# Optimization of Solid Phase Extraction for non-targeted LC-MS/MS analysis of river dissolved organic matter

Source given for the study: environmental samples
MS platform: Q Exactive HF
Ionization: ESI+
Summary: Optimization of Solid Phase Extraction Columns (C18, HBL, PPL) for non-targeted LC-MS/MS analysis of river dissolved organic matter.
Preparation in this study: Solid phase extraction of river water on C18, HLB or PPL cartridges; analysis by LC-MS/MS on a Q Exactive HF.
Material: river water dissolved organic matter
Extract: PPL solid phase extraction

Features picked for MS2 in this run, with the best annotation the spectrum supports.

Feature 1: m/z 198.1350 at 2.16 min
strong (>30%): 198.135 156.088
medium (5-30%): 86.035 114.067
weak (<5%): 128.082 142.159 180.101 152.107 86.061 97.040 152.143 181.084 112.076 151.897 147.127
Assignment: Level 2: Atrazine-2-hydroxy | C8H15N5O | [M+H]+ | CCNc1nc(O)nc(NC(C)C)n1.
Annotated peaks: 97.040: C4H5N2O+; 114.067: C4H8N3O+ loss of C4H8N2; 128.082: C5H10N3O+ loss of C3H6N2; 156.088: C5H10N5O+ loss of C3H6; 198.135: C8H16N5O+ (precursor)

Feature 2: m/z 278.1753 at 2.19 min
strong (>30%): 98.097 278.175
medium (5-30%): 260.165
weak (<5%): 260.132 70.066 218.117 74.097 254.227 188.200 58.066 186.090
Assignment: Likely formula C16H23NO3 ([M+H]+, ion C16H24NO3+). (p = 0.94).
Annotated peaks: 98.097: C6H12N+; 260.165: C16H22NO2+ loss of H2O; 278.175: C16H24NO3+ (precursor)

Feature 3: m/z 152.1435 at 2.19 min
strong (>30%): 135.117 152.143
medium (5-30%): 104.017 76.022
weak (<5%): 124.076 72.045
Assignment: Composition C10H18N+; not identified further. (p = 1.00).
Annotated peaks: 135.117: C10H15+ loss of NH3; 152.143: C10H18N+ (precursor)

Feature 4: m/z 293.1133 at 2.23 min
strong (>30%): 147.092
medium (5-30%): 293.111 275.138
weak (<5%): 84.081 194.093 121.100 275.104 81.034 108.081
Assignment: Tentative composition C14H17N2O5+. (p = 0.68).
Annotated peaks: 84.081: C5H10N+; 147.092: C9H11N2+; 293.111: C14H17N2O5+ (precursor)

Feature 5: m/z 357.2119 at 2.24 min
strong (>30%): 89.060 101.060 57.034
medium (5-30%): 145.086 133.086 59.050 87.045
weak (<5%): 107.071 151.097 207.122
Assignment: Likely formula C15H32O9 ([M+H]+, ion C15H33O9+). Class: Glycerolipids. (p = 0.99).
Chance of each structure for C15H32O9 [M+H]+: 1,3-bis[2-[2-(2-hydroxyethoxy)ethoxy]ethoxy]propan-2-ol, OCCOCCOCCOCC(O)COCCOCCOCCO: 0.16; not listed: 0.84
Annotated peaks: 57.034: C3H5O+; 59.050: C3H7O+; 87.045: C4H7O2+; 89.060: C4H9O2+; 101.060: C5H9O2+; 133.086: C6H13O3+; 145.086: C7H13O3+
